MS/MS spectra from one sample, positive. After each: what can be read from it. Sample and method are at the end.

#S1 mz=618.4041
57.034 3
59.049 15 C3H7O+
73.028 6 C3H5O2+
73.065 3
85.065 5 C5H9O+
87.044 63 C4H7O2+
89.060 100 C4H9O2+
101.060 9 C5H9O2+
103.075 8 C5H11O2+
107.070 4
113.060 10 C6H9O2+
117.091 4
127.075 9 C7H11O2+
129.091 10 C7H13O2+
131.070 7 C6H11O3+
133.086 57 C6H13O3+
147.101 5 C7H15O3+
173.117 2
175.096 3
177.112 12 C8H17O4+
391.231 7
Ion C28H60NO13+, likely [M+NH4]+ of C28H56O13; structure open. (p = 0.93). Retention 15.9 min.

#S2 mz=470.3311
53.002 3
55.054 4
57.034 3
59.049 18 C3H7O+
67.054 5 C5H7+
69.070 3
73.028 9 C3H5O2+
73.065 5 C4H9O+
81.070 5 C6H9+
83.049 4 C5H7O+
85.065 82 C5H9O+
87.044 100 C4H7O2+
87.080 12 C5H11O+
89.060 65 C4H9O2+
101.060 7 C5H9O2+
103.075 12 C5H11O2+
107.070 3
115.075 3
117.055 2
117.091 6 C6H13O2+
129.091 90 C7H13O2+
131.070 4
131.106 11 C7H15O2+
133.086 17 C6H13O3+
143.107 2
147.101 12 C7H15O3+
173.117 23 C9H17O3+
177.112 2
187.133 3
207.791 3
Ion C22H48NO9+, likely [M+NH4]+ of C22H44O9; structure open. (p = 0.99). Retention 16.1 min.

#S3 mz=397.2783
57.034 2
59.049 28 C3H7O+
87.044 4 C4H7O2+
89.060 100 C4H9O2+
103.075 8 C5H11O2+
107.070 3
117.091 5 C6H13O2+
147.101 16 C7H15O3+
Ion C19H41O8+, likely [M+H]+ of C19H40O8; structure open. Likely class: Organooxygen compounds. (p = 0.95). Retention 15.5 min.
Ranked candidates for C19H40O8 [M+H]+: CC(CO)OCC(C)OCC(C)OCC(C)OCC(C)OCCOCCO (in silico) (7%); COCC(O)COC(C)COC(C)COC(C)COC(C)COC(C)CO (6%); other (87%)

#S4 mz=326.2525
55.054 14 C4H7+
55.956 4
57.070 19 C4H9+
59.049 8 C3H7O+
73.065 6 C4H9O+
83.085 9 C6H11+
87.044 6 C4H7O2+
87.999 4
89.034 4
89.060 100 C4H9O2+
89.927 3
90.905 4
101.096 44 C6H13O+
103.075 4 C5H11O2+
109.101 5 C8H13+
133.086 9 C6H13O3+
145.122 36 C8H17O2+
189.148 10
244.179 7
265.158 5
Ion C15H36NO6+, likely [M+NH4]+ of C15H32O6; structure open. (p = 0.92). Retention 16.0 min.
Ranked candidates for C15H32O6 [M+NH4]+: CCCCOCCOCCCOCCOCCOCCO (in silico) (12%); other (88%)

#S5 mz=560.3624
55.018 3
59.049 15 C3H7O+
73.028 100 C3H5O2+
87.044 18 C4H7O2+
89.060 39 C4H9O2+
99.044 89 C5H7O2+
101.060 3
103.075 8 C5H11O2+
113.059 19 C6H9O2+
117.054 71 C5H9O3+
117.091 3
127.075 2
131.070 9 C6H11O3+
133.086 20 C6H13O3+
147.101 6 C7H15O3+
161.080 20 C7H13O4+
175.096 3
177.112 2
205.107 7 C9H17O5+
333.190 3
Ion C25H54NO12+, likely [M+NH4]+ of C25H50O12; structure open. (p = 0.99). Retention 15.6 min.
Ranked candidates for C25H50O12 [M+NH4]+: CC(C)(C)OC(=O)CCOCCOCCOCCOCCOCCOCCOCCOCCOCCO (26%); other (74%)

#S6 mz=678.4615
59.049 12 C3H7O+
87.044 20 C4H7O2+
89.059 100 C4H9O2+
107.070 2
117.091 5 C6H13O2+
129.091 2
131.070 5 C6H11O3+
133.086 52 C6H13O3+
175.096 3
177.112 8 C8H17O4+
Ion C31H68NO14+, likely [M+NH4]+ of C31H64O14; structure open. (p = 0.93). Retention 16.2 min.

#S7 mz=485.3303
59.049 14 C3H7O+
87.044 6 C4H7O2+
89.060 100 C4H9O2+
103.075 2
107.070 3
117.091 2
131.070 4
133.086 24 C6H13O3+
177.112 11 C8H17O4+
The ion is C23H49O10+. (p = 0.96). Retention 15.8 min.

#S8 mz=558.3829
53.002 3
57.034 4
59.049 13 C3H7O+
67.054 5 C5H7+
69.070 4
73.028 10 C3H5O2+
73.065 10 C4H9O+
81.070 2
85.065 93 C5H9O+
87.044 100 C4H7O2+
87.080 11 C5H11O+
89.060 71 C4H9O2+
99.044 5 C5H7O2+
99.080 3
101.060 7 C5H9O2+
103.075 10 C5H11O2+
107.070 3
113.060 2
117.055 3
117.091 8 C6H13O2+
122.081 2
129.091 88 C7H13O2+
131.070 2
131.107 8 C7H15O2+
133.086 31 C6H13O3+
143.106 3
147.101 5 C7H15O3+
173.117 19 C9H17O3+
177.112 4 C8H17O4+
218.045 3
240.027 7
Ion C26H56NO11+, likely [M+NH4]+ of C26H52O11; structure open. (p = 1.00). Retention 16.2 min.
Ranked candidates for C26H52O11 [M+NH4]+: C=CCOCCOCCOCCOCCOCCOCCOCCOCCOCCOCCOC(C)C (10%); other (90%)

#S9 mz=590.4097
59.049 42 C3H7O+
73.028 3
85.065 3
87.044 10 C4H7O2+
87.080 3
89.060 100 C4H9O2+
101.060 11 C5H9O2+
103.075 37 C5H11O2+
107.070 3
129.091 3
131.070 2
133.086 42 C6H13O3+
147.101 27 C7H15O3+
161.117 3
177.112 4
191.127 5 C9H19O4+
Ion C27H60NO12+, likely [M+NH4]+ of C27H56O12; structure open. (p = 0.94). Retention 15.8 min.

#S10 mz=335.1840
69.033 6 C4H5O+
81.070 4
95.085 6 C7H11+
97.065 4 C6H9O+
107.085 6 C8H11+
109.065 4
109.101 6 C8H13+
111.080 5 C7H11O+
121.064 13 C8H9O+
123.080 5 C8H11O+
133.101 4 C10H13+
137.096 5 C9H13O+
143.085 8 C11H11+
145.101 6 C11H13+
157.100 4 C12H13+
169.101 8 C13H13+
171.117 5 C13H15+
173.133 4 C13H17+
175.111 4
179.106 6 C11H15O2+
187.111 17 C13H15O+
205.122 100 C13H17O2+
227.142 6 C16H19O+
229.158 8 C16H21O+
233.117 4 C14H17O3+
243.137 5 C16H19O2+ loss of C3H8O3
243.174 6 C17H23O+ loss of C2H4O4
253.158 37 C18H21O+ loss of CH6O4
271.168 73 C18H23O2+ loss of CH2O2 + H2O
275.162 5
289.179 41 C18H25O3+ loss of CH2O2
299.163 4 C19H23O3+ loss of 2 H2O
303.156 7
317.173 16 C19H25O4+ loss of H2O
317.210 7
335.183 33 C19H27O5+ precursor
The ion is C19H27O5+. (p = 0.98). Retention 16.4 min.

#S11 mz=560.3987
59.049 15 C3H7O+
87.044 5 C4H7O2+
89.060 100 C4H9O2+
103.075 4
107.070 3
117.091 6 C6H13O2+
131.070 4
133.086 28 C6H13O3+
147.101 3
177.112 23 C8H17O4+
Ion C26H58NO11+, likely [M+NH4]+ of C26H54O11; structure open. (p = 0.95). Retention 16.6 min.
Ranked candidates for C26H54O11 [M+NH4]+: CC(CO)OCC(C)OCC(C)OCC(C)OCC(C)OCC(C)OCCOCCOCCOCCO (in silico) (9%); CC(O)COC(C)COC(C)COC(C)COC(C)COC(C)COCCOCCOCCOCCO (in silico) (4%); other (87%)

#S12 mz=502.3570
59.049 70 C3H7O+
73.028 4
80.054 3
85.065 3
87.044 10 C4H7O2+
87.080 3
89.060 100 C4H9O2+
101.060 13 C5H9O2+
102.067 3
103.075 63 C5H11O2+
107.070 2
117.091 5 C6H13O2+
129.091 3
133.086 34 C6H13O3+
147.101 39 C7H15O3+
161.117 7 C8H17O3+
171.117 2
177.112 4
191.127 5 C9H19O4+
205.143 3
466.273 18
484.283 9
Ion C23H52NO10+, likely [M+NH4]+ of C23H48O10; structure open. (p = 0.96). Retention 15.6 min.
Ranked candidates for C23H48O10 [M+NH4]+: CCCCOCCOCCOCCOCCOCCOCCOCCOCCOCCOC (20%); other (80%)

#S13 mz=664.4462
59.049 7 C3H7O+
73.065 2
87.044 25 C4H7O2+
89.060 100 C4H9O2+
107.070 2
117.091 4
129.091 2
131.070 6 C6H11O3+
133.086 48 C6H13O3+
175.096 3
177.112 7 C8H17O4+
Ion C30H66NO14+, likely [M+NH4]+ of C30H62O14; structure open. (p = 0.97). Retention 15.6 min.

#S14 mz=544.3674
57.034 5 C3H5O+
59.049 38 C3H7O+
69.070 2
73.028 9 C3H5O2+
85.065 8 C5H9O+
87.044 87 C4H7O2+
87.080 3
89.060 100 C4H9O2+
90.063 2
99.080 3
101.060 27 C5H9O2+
103.075 17 C5H11O2+
107.070 4
113.059 13 C6H9O2+
115.075 4 C6H11O2+
117.054 3
117.091 7 C6H13O2+
127.075 18 C7H11O2+
129.091 17 C7H13O2+
131.070 9 C6H11O3+
133.086 88 C6H13O3+
141.091 9 C8H13O2+
143.106 5 C8H15O2+
145.086 3
147.101 9 C7H15O3+
155.106 3
173.117 9 C9H17O3+
175.096 4
177.112 8 C8H17O4+
191.127 2
219.122 35 C10H19O5+
240.027 3
259.153 3
277.164 9 C13H25O6+
317.194 4
335.205 3
Ion C25H54NO11+, likely [M+NH4]+ of C25H50O11; structure open. (p = 0.93). Retention 16.4 min.

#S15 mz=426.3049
53.002 3
55.054 6 C4H7+
57.034 4
57.070 3
59.049 59 C3H7O+
67.054 2
69.070 5 C5H9+
73.028 14 C3H5O2+
73.065 6 C4H9O+
81.016 2
81.070 5 C6H9+
83.049 3
83.085 3
85.065 83 C5H9O+
87.044 100 C4H7O2+
87.080 8 C5H11O+
89.060 40 C4H9O2+
99.080 4
101.060 11 C5H9O2+
103.075 64 C5H11O2+
113.059 3
115.075 15 C6H11O2+
117.054 7 C5H9O3+
117.091 14 C6H13O2+
129.091 94 C7H13O2+
131.070 20 C6H11O3+
131.107 12 C7H15O2+
133.086 12 C6H13O3+
143.106 3
147.101 4 C7H15O3+
161.117 12 C8H17O3+
173.117 23 C9H17O3+
187.133 3
206.982 9
206.995 9
240.026 3
Ion C20H44NO8+, likely [M+NH4]+ of C20H40O8; structure open. (p = 0.95). Retention 16.0 min.

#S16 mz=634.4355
59.049 33 C3H7O+
73.028 3
85.065 3
87.044 12 C4H7O2+
87.080 2
89.060 100 C4H9O2+
101.060 9 C5H9O2+
103.075 28 C5H11O2+
107.070 3
129.091 4
131.070 2
133.086 48 C6H13O3+
147.101 21 C7H15O3+
177.112 5 C8H17O4+
191.127 4 C9H19O4+
Ion C29H64NO13+, likely [M+NH4]+ of C29H60O13; structure open. (p = 0.95). Retention 15.9 min.

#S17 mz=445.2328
59.049 3
73.028 4
80.054 7
87.044 5 C4H7O2+
89.060 22
90.063 3
102.067 6
124.081 2
133.086 16
134.089 3
177.112 4
193.133 2
207.091 100 C14H11N2+
211.144 25 C11H19N2O2+
402.217 4
445.231 3 C25H29N6O2+ precursor
The ion is C25H29N6O2+. Likely class: Benzene and substituted derivatives. (p = 0.99). Retention 15.4 min.

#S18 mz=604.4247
59.049 19 C3H7O+
87.044 10 C4H7O2+
89.060 100 C4H9O2+
101.060 2
103.075 6 C5H11O2+
107.070 3
117.091 6 C6H13O2+
131.070 4
133.086 91 C6H13O3+
147.101 3
175.096 2
177.112 7 C8H17O4+
Ion C28H62NO12+, likely [M+NH4]+ of C28H58O12; structure open. Likely class: Organooxygen compounds. (p = 0.92). Retention 16.6 min.
Ranked candidates for C28H58O12 [M+NH4]+: CC(CO)OCC(C)OCC(C)OCC(C)OCC(C)OCC(C)OCCOCCOCCOCCOCCO (in silico) (9%); CC(O)COC(C)COC(C)COC(C)COC(C)COC(C)COCCOCCOCCOCCOCCO (in silico) (4%); other (87%)

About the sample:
Mass spectrometer: Q Exactive HF
Material: river surface water
Extract: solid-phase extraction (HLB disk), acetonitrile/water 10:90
Setting: river, Luxembourg monitoring
Method: LC-HRMS Q Exactive HF, positive mode
Study: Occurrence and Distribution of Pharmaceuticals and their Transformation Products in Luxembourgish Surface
